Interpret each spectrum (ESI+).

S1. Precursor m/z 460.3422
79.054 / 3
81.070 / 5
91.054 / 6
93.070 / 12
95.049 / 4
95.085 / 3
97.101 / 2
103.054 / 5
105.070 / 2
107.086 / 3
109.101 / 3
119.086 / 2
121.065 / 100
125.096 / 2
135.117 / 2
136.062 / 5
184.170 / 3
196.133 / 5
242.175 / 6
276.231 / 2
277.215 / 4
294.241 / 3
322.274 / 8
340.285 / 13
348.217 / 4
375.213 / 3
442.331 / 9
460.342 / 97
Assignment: Ion formula C28H46NO4+; adduct and structure open. Estimated probability 0.92. Observed at 9.9 min.
Annotated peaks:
  81.070 = C6H9+
  91.054 = C7H7+
  93.070 = C7H9+
  95.049 = C6H7O+
  103.054 = C8H7+
  121.065 = C8H9O+
  196.133 = C11H18NO2+
  242.175 = C13H24NO3+
  322.274 = C20H36NO2+
  340.285 = C20H38NO3+
  442.331 = C28H44NO3+ (H2O lost)
  460.342 = C28H46NO4+ (precursor)

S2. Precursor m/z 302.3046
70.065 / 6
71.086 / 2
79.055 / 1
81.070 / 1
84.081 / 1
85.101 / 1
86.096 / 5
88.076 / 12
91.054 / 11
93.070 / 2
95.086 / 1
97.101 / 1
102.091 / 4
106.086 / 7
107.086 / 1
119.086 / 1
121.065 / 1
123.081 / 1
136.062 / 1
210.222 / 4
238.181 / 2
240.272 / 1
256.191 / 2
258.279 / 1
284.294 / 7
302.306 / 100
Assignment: Ion formula C18H40NO2+; adduct and structure open. Estimated probability 1.00. Observed at 9.9 min.
Annotated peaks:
  71.086 = C5H11+
  79.055 = C6H7+
  81.070 = C6H9+
  85.101 = C6H13+
  93.070 = C7H9+
  95.086 = C7H11+
  97.101 = C7H13+
  107.086 = C8H11+
  258.279 = C16H36NO+ (C2H4O lost)
  284.294 = C18H38NO+ (H2O lost)
  302.306 = C18H40NO2+ (precursor)

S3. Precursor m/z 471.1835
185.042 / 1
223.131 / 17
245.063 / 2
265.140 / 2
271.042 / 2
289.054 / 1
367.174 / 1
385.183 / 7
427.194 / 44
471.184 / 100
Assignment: Ion C20H32NaO11+, likely [M+Na]+ of C20H32O11; structure open. Estimated probability 0.98. Observed at 9.9 min.
Annotated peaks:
  223.131 = C11H20NaO3+
  245.063 = C8H14NaO7+
  265.140 = C13H22NaO4+
  271.042 = C9H12NaO8+
  385.183 = C17H30NaO8+ (C3H2O3 lost)
  427.194 = C19H32NaO9+ (CO2 lost)
  471.184 = C20H32NaO11+ (precursor)

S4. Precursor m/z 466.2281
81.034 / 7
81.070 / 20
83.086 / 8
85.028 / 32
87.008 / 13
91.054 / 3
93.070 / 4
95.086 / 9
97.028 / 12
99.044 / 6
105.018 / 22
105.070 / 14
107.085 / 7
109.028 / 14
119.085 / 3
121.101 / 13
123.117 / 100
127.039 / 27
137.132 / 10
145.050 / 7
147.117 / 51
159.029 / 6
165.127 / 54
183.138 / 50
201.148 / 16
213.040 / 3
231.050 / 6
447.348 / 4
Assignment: Ion C20H36NO11+, likely [M+NH4]+ of C20H32O11; structure open. Estimated probability 0.99. Observed at 9.9 min.
Annotated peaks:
  81.034 = C5H5O+
  81.070 = C6H9+
  83.086 = C6H11+
  85.028 = C4H5O2+
  87.008 = C3H3O3+
  95.086 = C7H11+
  97.028 = C5H5O2+
  99.044 = C5H7O2+
  105.018 = C3H5O4+
  105.070 = C8H9+
  107.085 = C8H11+
  109.028 = C6H5O2+
  121.101 = C9H13+
  123.117 = C9H15+
  127.039 = C6H7O3+
  137.132 = C10H17+
  145.050 = C6H9O4+
  147.117 = C11H15+
  159.029 = C6H7O5+
  165.127 = C11H17O+
  183.138 = C11H19O2+
  201.148 = C11H21O3+
  231.050 = C9H11O7+

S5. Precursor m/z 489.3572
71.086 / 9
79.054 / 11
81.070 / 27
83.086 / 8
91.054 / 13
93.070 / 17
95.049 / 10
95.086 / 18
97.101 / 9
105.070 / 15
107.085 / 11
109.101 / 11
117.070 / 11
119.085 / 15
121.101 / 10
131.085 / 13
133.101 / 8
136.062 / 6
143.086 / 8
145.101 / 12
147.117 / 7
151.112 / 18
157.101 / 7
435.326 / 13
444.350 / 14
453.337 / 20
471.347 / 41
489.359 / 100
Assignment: Ion formula C30H49O5+; adduct and structure open. Estimated probability 0.99. Observed at 9.9 min.
Annotated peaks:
  71.086 = C5H11+
  79.054 = C6H7+
  81.070 = C6H9+
  83.086 = C6H11+
  91.054 = C7H7+
  93.070 = C7H9+
  95.049 = C6H7O+
  95.086 = C7H11+
  97.101 = C7H13+
  105.070 = C8H9+
  107.085 = C8H11+
  109.101 = C8H13+
  117.070 = C9H9+
  119.085 = C9H11+
  121.101 = C9H13+
  131.085 = C10H11+
  133.101 = C10H13+
  143.086 = C11H11+
  145.101 = C11H13+
  147.117 = C11H15+
  151.112 = C10H15O+
  157.101 = C12H13+
  435.326 = C30H43O2+ (3 H2O lost)
  453.337 = C30H45O3+ (2 H2O lost)
  471.347 = C30H47O4+ (H2O lost)
  489.359 = C30H49O5+ (precursor)

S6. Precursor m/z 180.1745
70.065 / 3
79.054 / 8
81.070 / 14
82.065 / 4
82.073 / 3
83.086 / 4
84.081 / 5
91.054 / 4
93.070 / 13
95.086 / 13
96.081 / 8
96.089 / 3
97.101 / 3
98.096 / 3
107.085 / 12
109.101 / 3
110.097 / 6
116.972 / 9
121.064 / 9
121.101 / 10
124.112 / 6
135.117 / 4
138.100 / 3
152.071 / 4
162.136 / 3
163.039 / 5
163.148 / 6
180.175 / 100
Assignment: Ion formula C12H22N+; adduct and structure open. Possibly formed in the source. Estimated probability 1.00. Observed at 10.0 min.
Annotated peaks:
  70.065 = C4H8N+
  79.054 = C6H7+
  81.070 = C6H9+ (C6H13N lost)
  82.065 = C5H8N+ (C7H14 lost)
  83.086 = C6H11+ (C6H11N lost)
  84.081 = C5H10N+ (C7H12 lost)
  91.054 = C7H7+ (C5H15N lost)
  93.070 = C7H9+ (C5H13N lost)
  95.086 = C7H11+ (C5H11N lost)
  96.081 = C6H10N+ (C6H12 lost)
  97.101 = C7H13+ (C5H9N lost)
  98.096 = C6H12N+ (C6H10 lost)
  107.085 = C8H11+ (C4H11N lost)
  109.101 = C8H13+ (C4H9N lost)
  110.097 = C7H12N+ (C5H10 lost)
  121.101 = C9H13+ (C3H9N lost)
  124.112 = C8H14N+ (C4H8 lost)
  135.117 = C10H15+ (C2H7N lost)
  163.148 = C12H19+ (NH3 lost)
  180.175 = C12H22N+ (precursor)

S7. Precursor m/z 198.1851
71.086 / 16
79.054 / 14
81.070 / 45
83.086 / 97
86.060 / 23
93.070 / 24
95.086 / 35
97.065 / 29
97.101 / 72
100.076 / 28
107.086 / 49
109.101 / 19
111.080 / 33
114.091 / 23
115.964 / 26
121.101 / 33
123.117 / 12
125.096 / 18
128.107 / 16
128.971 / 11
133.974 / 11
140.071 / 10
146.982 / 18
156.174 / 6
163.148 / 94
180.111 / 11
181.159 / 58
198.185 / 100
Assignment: Ion formula C12H24NO+; adduct and structure open. Estimated probability 1.00. Observed at 10.0 min.
Annotated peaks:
  71.086 = C5H11+
  79.054 = C6H7+
  81.070 = C6H9+
  83.086 = C6H11+
  86.060 = C4H8NO+
  93.070 = C7H9+
  95.086 = C7H11+
  97.065 = C6H9O+
  97.101 = C7H13+
  100.076 = C5H10NO+ (C7H14 lost)
  107.086 = C8H11+ (C4H13NO lost)
  109.101 = C8H13+ (C4H11NO lost)
  111.080 = C7H11O+ (C5H13N lost)
  114.091 = C6H12NO+ (C6H12 lost)
  121.101 = C9H13+ (C3H11NO lost)
  123.117 = C9H15+ (C3H9NO lost)
  125.096 = C8H13O+ (C4H11N lost)
  128.107 = C7H14NO+ (C5H10 lost)
  156.174 = C10H22N+ (C2H2O lost)
  163.148 = C12H19+ (H2O + NH3 lost)
  181.159 = C12H21O+ (NH3 lost)
  198.185 = C12H24NO+ (precursor)

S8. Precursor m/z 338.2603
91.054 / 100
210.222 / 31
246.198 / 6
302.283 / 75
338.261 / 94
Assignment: Ion formula C21H37ClN+; adduct and structure open. Class: Benzene and substituted derivatives. Estimated probability 1.00. Observed at 10.0 min.
Annotated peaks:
  91.054 = C7H7+
  210.222 = C14H28N+
  246.198 = C14H29ClN+ (C7H8 lost)
  302.283 = C21H36N+ (HCl lost)
  338.261 = C21H37ClN+ (precursor)

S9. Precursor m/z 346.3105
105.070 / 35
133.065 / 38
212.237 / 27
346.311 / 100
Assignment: Ion C23H40NO+, likely [M]+ of C23H40NO; structure open. Estimated probability 0.78. Observed at 10.0 min.
Ranked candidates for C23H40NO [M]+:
  CCCCCCCCCCCC[N+](C)(C)Cc1ccc(C(C)=O)cc1 (in silico): 0.18
  not listed: 0.82
Annotated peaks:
  105.070 = C8H9+
  133.065 = C9H9O+
  212.237 = C14H30N+
  346.311 = C23H40NO+ (precursor)

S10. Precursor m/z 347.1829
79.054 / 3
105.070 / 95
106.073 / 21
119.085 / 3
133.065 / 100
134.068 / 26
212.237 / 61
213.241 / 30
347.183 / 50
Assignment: Ion formula C18H28NaO5+; adduct and structure open. This ion alone may not settle the call. Estimated probability 0.97. Observed at 10.0 min.
Annotated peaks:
  105.070 = C8H9+
  133.065 = C9H9O+
  347.183 = C18H28NaO5+ (precursor)

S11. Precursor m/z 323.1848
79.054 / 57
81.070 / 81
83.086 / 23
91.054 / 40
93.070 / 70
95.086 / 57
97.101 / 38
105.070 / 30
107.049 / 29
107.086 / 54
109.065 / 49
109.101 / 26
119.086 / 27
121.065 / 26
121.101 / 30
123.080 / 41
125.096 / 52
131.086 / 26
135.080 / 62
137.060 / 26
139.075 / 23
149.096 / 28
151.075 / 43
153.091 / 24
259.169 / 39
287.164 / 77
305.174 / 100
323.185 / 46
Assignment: Ion formula C18H27O5+; adduct and structure open. Estimated probability 1.00. Observed at 10.1 min.
Annotated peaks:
  79.054 = C6H7+
  81.070 = C6H9+
  83.086 = C6H11+
  91.054 = C7H7+
  93.070 = C7H9+
  95.086 = C7H11+
  97.101 = C7H13+
  105.070 = C8H9+
  107.049 = C7H7O+
  107.086 = C8H11+
  109.065 = C7H9O+
  109.101 = C8H13+
  119.086 = C9H11+
  121.065 = C8H9O+
  121.101 = C9H13+
  123.080 = C8H11O+
  125.096 = C8H13O+
  131.086 = C10H11+
  135.080 = C9H11O+
  137.060 = C8H9O2+
  139.075 = C8H11O2+
  149.096 = C10H13O+
  151.075 = C9H11O2+
  153.091 = C9H13O2+
  259.169 = C17H23O2+ (CH2O2 + H2O lost)
  287.164 = C18H23O3+ (2 H2O lost)
  305.174 = C18H25O4+ (H2O lost)
  323.185 = C18H27O5+ (precursor)

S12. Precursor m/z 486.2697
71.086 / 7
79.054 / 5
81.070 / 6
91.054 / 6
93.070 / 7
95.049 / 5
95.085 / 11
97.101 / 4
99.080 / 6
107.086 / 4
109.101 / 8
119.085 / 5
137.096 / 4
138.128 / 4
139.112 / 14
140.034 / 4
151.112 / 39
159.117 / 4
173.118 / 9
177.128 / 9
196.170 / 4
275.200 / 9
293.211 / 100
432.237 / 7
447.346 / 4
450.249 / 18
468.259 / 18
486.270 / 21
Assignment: Ion formula C24H40NO9+; adduct and structure open. Estimated probability 0.92. Observed at 10.1 min.
Annotated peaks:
  71.086 = C5H11+
  79.054 = C6H7+
  81.070 = C6H9+
  91.054 = C7H7+
  93.070 = C7H9+
  95.049 = C6H7O+
  95.085 = C7H11+
  97.101 = C7H13+
  99.080 = C6H11O+
  109.101 = C8H13+
  119.085 = C9H11+
  137.096 = C9H13O+
  139.112 = C9H15O+
  151.112 = C10H15O+
  173.118 = C9H17O3+
  177.128 = C12H17O+
  196.170 = C12H22NO+
  275.200 = C18H27O2+
  293.211 = C18H29O3+
  432.237 = C24H34NO6+ (3 H2O lost)
  450.249 = C24H36NO7+ (2 H2O lost)
  468.259 = C24H38NO8+ (H2O lost)
  486.270 = C24H40NO9+ (precursor)

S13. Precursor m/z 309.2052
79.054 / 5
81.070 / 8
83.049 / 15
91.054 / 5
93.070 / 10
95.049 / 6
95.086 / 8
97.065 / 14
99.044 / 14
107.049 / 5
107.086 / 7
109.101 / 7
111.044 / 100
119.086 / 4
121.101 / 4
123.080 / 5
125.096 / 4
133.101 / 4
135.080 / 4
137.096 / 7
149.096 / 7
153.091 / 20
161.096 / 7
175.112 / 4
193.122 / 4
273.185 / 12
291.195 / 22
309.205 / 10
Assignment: Ion formula C18H29O4+; adduct and structure open. Estimated probability 0.99. Observed at 10.2 min.
Annotated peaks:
  79.054 = C6H7+
  81.070 = C6H9+
  83.049 = C5H7O+
  91.054 = C7H7+
  93.070 = C7H9+
  95.049 = C6H7O+
  95.086 = C7H11+
  97.065 = C6H9O+
  99.044 = C5H7O2+
  107.049 = C7H7O+
  107.086 = C8H11+
  109.101 = C8H13+
  111.044 = C6H7O2+
  119.086 = C9H11+
  123.080 = C8H11O+
  125.096 = C8H13O+
  133.101 = C10H13+
  137.096 = C9H13O+
  149.096 = C10H13O+
  153.091 = C9H13O2+
  161.096 = C11H13O+
  175.112 = C12H15O+
  273.185 = C18H25O2+ (2 H2O lost)
  291.195 = C18H27O3+ (H2O lost)
  309.205 = C18H29O4+ (precursor)

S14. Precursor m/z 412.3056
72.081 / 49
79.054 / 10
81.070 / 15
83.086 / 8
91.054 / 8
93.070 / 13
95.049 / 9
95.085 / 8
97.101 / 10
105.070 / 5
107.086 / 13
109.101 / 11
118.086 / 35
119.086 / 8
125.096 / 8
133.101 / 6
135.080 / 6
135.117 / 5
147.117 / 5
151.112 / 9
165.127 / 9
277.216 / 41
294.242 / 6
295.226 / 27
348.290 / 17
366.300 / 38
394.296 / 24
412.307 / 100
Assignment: Ion C23H42NO5+, likely [M+H]+ of C23H41NO5; structure open. Class: Carboxylic acids and derivatives. Estimated probability 0.97. Observed at 10.2 min.
Annotated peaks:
  72.081 = C4H10N+
  79.054 = C6H7+
  81.070 = C6H9+
  83.086 = C6H11+
  91.054 = C7H7+
  93.070 = C7H9+
  95.049 = C6H7O+
  95.085 = C7H11+
  97.101 = C7H13+
  105.070 = C8H9+
  107.086 = C8H11+
  109.101 = C8H13+
  118.086 = C5H12NO2+
  119.086 = C9H11+
  125.096 = C8H13O+
  133.101 = C10H13+
  135.080 = C9H11O+
  135.117 = C10H15+
  147.117 = C11H15+
  151.112 = C10H15O+
  165.127 = C11H17O+
  277.216 = C18H29O2+
  294.242 = C18H32NO2+
  295.226 = C18H31O3+
  348.290 = C22H38NO2+ (CH2O2 + H2O lost)
  366.300 = C22H40NO3+ (CH2O2 lost)
  394.296 = C23H40NO4+ (H2O lost)
  412.307 = C23H42NO5+ (precursor)

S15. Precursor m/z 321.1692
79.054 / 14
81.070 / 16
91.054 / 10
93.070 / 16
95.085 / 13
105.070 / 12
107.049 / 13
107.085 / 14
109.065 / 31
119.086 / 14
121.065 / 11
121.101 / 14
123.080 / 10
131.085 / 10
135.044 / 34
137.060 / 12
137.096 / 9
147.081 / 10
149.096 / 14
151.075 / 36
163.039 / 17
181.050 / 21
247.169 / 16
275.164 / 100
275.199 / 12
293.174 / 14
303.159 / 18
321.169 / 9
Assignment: Ion formula C18H25O5+; adduct and structure open. Estimated probability 0.98. Observed at 10.2 min.
Annotated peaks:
  79.054 = C6H7+
  81.070 = C6H9+
  91.054 = C7H7+
  93.070 = C7H9+
  95.085 = C7H11+
  105.070 = C8H9+
  107.049 = C7H7O+
  107.085 = C8H11+
  109.065 = C7H9O+
  119.086 = C9H11+
  121.065 = C8H9O+
  121.101 = C9H13+
  123.080 = C8H11O+
  131.085 = C10H11+
  135.044 = C8H7O2+
  137.060 = C8H9O2+
  137.096 = C9H13O+
  147.081 = C10H11O+
  149.096 = C10H13O+
  151.075 = C9H11O2+
  163.039 = C9H7O3+
  181.050 = C9H9O4+
  247.169 = C16H23O2+ (C2H2O3 lost)
  275.164 = C17H23O3+ (CH2O2 lost)
  293.174 = C17H25O4+ (CO lost)
  303.159 = C18H23O4+ (H2O lost)
  321.169 = C18H25O5+ (precursor)

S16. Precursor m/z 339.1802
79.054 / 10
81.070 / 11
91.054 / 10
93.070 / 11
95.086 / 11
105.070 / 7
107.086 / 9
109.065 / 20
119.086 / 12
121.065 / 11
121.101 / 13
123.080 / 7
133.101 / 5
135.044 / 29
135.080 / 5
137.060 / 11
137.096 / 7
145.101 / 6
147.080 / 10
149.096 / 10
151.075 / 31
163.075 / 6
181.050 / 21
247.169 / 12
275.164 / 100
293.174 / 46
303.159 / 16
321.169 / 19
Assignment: Ion formula C18H27O6+; adduct and structure open. Estimated probability 0.99. Observed at 10.2 min.
Annotated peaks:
  79.054 = C6H7+
  81.070 = C6H9+
  91.054 = C7H7+
  93.070 = C7H9+
  95.086 = C7H11+
  105.070 = C8H9+
  107.086 = C8H11+
  109.065 = C7H9O+
  119.086 = C9H11+
  121.065 = C8H9O+
  121.101 = C9H13+
  123.080 = C8H11O+
  133.101 = C10H13+
  135.044 = C8H7O2+
  135.080 = C9H11O+
  137.060 = C8H9O2+
  137.096 = C9H13O+
  145.101 = C11H13+
  147.080 = C10H11O+
  149.096 = C10H13O+
  151.075 = C9H11O2+
  163.075 = C10H11O2+
  181.050 = C9H9O4+
  247.169 = C16H23O2+ (C2H4O4 lost)
  275.164 = C17H23O3+ (CH2O2 + H2O lost)
  293.174 = C17H25O4+ (CH2O2 lost)
  303.159 = C18H23O4+ (2 H2O lost)
  321.169 = C18H25O5+ (H2O lost)

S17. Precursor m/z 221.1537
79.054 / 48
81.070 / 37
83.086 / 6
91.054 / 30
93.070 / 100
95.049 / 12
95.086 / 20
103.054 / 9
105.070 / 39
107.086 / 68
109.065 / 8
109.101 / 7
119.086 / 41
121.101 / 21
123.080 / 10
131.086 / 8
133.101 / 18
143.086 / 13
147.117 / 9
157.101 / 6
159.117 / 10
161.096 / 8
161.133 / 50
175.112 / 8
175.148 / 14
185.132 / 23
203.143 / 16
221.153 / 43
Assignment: Level 3: related to the [M+H-H2O]+ ion of Walleminone, C=C1CC(O)C(O)C(C)C(=O)CC2C1CC2(C)C, with -CH2 (-14.0157 Da). That gives C14H21O2+. The scaffold is a hypothesis. Observed at 10.2 min.
Annotated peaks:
  79.054 = C6H7+
  81.070 = C6H9+
  83.086 = C6H11+
  91.054 = C7H7+
  93.070 = C7H9+
  95.049 = C6H7O+
  95.086 = C7H11+
  103.054 = C8H7+
  105.070 = C8H9+
  107.086 = C8H11+
  109.065 = C7H9O+
  109.101 = C8H13+
  119.086 = C9H11+
  121.101 = C9H13+
  123.080 = C8H11O+ (C6H10O lost)
  131.086 = C10H11+ (C4H10O2 lost)
  133.101 = C10H13+ (C4H8O2 lost)
  143.086 = C11H11+ (C3H10O2 lost)
  147.117 = C11H15+ (C3H6O2 lost)
  157.101 = C12H13+ (C2H8O2 lost)
  159.117 = C12H15+ (C2H6O2 lost)
  161.096 = C11H13O+ (C3H8O lost)
  161.133 = C12H17+ (C2H4O2 lost)
  175.112 = C12H15O+ (C2H6O lost)
  175.148 = C13H19+ (CH2O2 lost)
  185.132 = C14H17+ (2 H2O lost)
  203.143 = C14H19O+ (H2O lost)
  221.153 = C14H21O2+ (precursor)

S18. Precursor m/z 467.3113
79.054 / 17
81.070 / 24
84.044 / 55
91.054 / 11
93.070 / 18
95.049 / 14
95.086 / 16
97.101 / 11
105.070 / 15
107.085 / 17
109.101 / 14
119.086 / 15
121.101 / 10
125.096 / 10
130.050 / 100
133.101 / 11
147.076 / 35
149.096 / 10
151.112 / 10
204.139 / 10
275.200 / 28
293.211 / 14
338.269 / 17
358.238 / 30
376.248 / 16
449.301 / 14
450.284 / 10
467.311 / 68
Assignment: Ion formula C25H43N2O6+; adduct and structure open. Estimated probability 0.98. Observed at 10.3 min.
Annotated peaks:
  79.054 = C6H7+
  81.070 = C6H9+
  84.044 = C4H6NO+
  91.054 = C7H7+
  93.070 = C7H9+
  95.049 = C6H7O+
  95.086 = C7H11+
  97.101 = C7H13+
  105.070 = C8H9+
  107.085 = C8H11+
  109.101 = C8H13+
  119.086 = C9H11+
  121.101 = C9H13+
  125.096 = C8H13O+
  130.050 = C5H8NO3+
  133.101 = C10H13+
  147.076 = C5H11N2O3+
  149.096 = C10H13O+
  151.112 = C10H15O+
  204.139 = C13H18NO+
  275.200 = C18H27O2+
  293.211 = C18H29O3+
  338.269 = C20H36NO3+
  358.238 = C22H32NO3+
  376.248 = C22H34NO4+ (C3H9NO2 lost)
  449.301 = C25H41N2O5+ (H2O lost)
  450.284 = C25H40NO6+ (NH3 lost)
  467.311 = C25H43N2O6+ (precursor)

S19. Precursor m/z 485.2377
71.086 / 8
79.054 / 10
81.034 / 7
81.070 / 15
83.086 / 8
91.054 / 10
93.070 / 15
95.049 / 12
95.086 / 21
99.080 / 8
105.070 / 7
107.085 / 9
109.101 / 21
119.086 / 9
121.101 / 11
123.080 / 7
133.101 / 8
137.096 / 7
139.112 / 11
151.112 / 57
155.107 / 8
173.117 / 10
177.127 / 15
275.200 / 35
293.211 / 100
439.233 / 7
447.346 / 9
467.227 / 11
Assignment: Ion formula C24H37O10+; adduct and structure open. Estimated probability 0.94. Observed at 10.3 min.
Annotated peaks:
  71.086 = C5H11+
  79.054 = C6H7+
  81.034 = C5H5O+
  81.070 = C6H9+
  83.086 = C6H11+
  91.054 = C7H7+
  93.070 = C7H9+
  95.049 = C6H7O+
  95.086 = C7H11+
  99.080 = C6H11O+
  105.070 = C8H9+
  107.085 = C8H11+
  109.101 = C8H13+
  119.086 = C9H11+
  121.101 = C9H13+
  123.080 = C8H11O+
  133.101 = C10H13+
  137.096 = C9H13O+
  139.112 = C9H15O+
  151.112 = C10H15O+
  155.107 = C9H15O2+
  173.117 = C9H17O3+
  177.127 = C12H17O+
  275.200 = C18H27O2+
  293.211 = C18H29O3+
  439.233 = C23H35O8+ (CH2O2 lost)
  467.227 = C24H35O9+ (H2O lost)

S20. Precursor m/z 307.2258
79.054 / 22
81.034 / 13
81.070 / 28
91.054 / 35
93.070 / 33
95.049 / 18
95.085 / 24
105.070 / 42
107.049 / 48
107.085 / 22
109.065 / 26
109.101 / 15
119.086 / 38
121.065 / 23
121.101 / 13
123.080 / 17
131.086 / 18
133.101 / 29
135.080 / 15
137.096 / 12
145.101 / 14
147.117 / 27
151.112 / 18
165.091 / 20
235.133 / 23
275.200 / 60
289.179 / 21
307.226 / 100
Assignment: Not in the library, but it fragments like 8-[3-oxo-2-[(E)-pent-2-enyl]cyclopenten-1-yl]octanoic acid (CCC=CCC1=C(CCCCCCCC(=O)O)CCC1=O) offset by +14.0157 = +CH2. So [M+H]+ of C19H30O3. The formula is firmer than the structure. Observed at 10.3 min.
Annotated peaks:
  79.054 = C6H7+
  81.070 = C6H9+
  91.054 = C7H7+
  93.070 = C7H9+
  95.049 = C6H7O+
  95.085 = C7H11+
  105.070 = C8H9+
  107.049 = C7H7O+
  107.085 = C8H11+
  109.065 = C7H9O+
  109.101 = C8H13+
  119.086 = C9H11+
  121.065 = C8H9O+
  121.101 = C9H13+
  123.080 = C8H11O+
  131.086 = C10H11+
  133.101 = C10H13+
  135.080 = C9H11O+
  137.096 = C9H13O+
  145.101 = C11H13+
  147.117 = C11H15+
  151.112 = C10H15O+
  275.200 = C18H27O2+ (CH4O lost)
  307.226 = C19H31O3+ (precursor)

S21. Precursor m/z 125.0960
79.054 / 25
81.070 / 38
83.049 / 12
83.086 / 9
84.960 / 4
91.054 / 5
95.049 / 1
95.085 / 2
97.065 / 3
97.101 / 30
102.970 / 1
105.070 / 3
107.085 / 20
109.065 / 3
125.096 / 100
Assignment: Ion formula C8H13O+; adduct and structure open. Possibly formed in the source. Estimated probability 1.00. Observed at 10.4 min.
Annotated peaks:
  79.054 = C6H7+ (C2H6O lost)
  81.070 = C6H9+ (C2H4O lost)
  83.049 = C5H7O+ (C3H6 lost)
  83.086 = C6H11+ (C2H2O lost)
  91.054 = C7H7+ (CH6O lost)
  95.085 = C7H11+ (CH2O lost)
  97.065 = C6H9O+ (C2H4 lost)
  97.101 = C7H13+ (CO lost)
  107.085 = C8H11+ (H2O lost)
  109.065 = C7H9O+ (CH4 lost)
  125.096 = C8H13O+ (precursor)

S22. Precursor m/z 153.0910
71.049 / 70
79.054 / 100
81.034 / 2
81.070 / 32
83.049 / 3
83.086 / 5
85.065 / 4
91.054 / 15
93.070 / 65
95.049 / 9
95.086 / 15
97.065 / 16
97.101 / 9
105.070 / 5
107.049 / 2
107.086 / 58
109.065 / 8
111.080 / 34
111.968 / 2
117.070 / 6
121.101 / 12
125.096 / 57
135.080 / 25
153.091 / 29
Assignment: Ion formula C9H13O2+; adduct and structure open. Estimated probability 1.00. Observed at 10.4 min.
Annotated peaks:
  71.049 = C4H7O+ (C5H6O lost)
  79.054 = C6H7+ (C3H6O2 lost)
  81.070 = C6H9+ (C3H4O2 lost)
  83.086 = C6H11+ (C3H2O2 lost)
  91.054 = C7H7+ (C2H6O2 lost)
  93.070 = C7H9+ (C2H4O2 lost)
  95.049 = C6H7O+ (C3H6O lost)
  95.086 = C7H11+ (C2H2O2 lost)
  97.065 = C6H9O+ (C3H4O lost)
  97.101 = C7H13+ (C2O2 lost)
  105.070 = C8H9+ (CH4O2 lost)
  107.086 = C8H11+ (CH2O2 lost)
  109.065 = C7H9O+ (C2H4O lost)
  111.080 = C7H11O+ (C2H2O lost)
  117.070 = C9H9+ (2 H2O lost)
  125.096 = C8H13O+ (CO lost)
  135.080 = C9H11O+ (H2O lost)
  153.091 = C9H13O2+ (precursor)

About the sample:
Organism or sample type: Solanum lycopersicum
Instrument: Q Exactive
Run details: time: 24h; method: Scherzo column, positive ESI, Q Exactive; extract: methanol-water (1:1); material: Seedling
Data set: Tomato Endophyte Positive Mode
Accession: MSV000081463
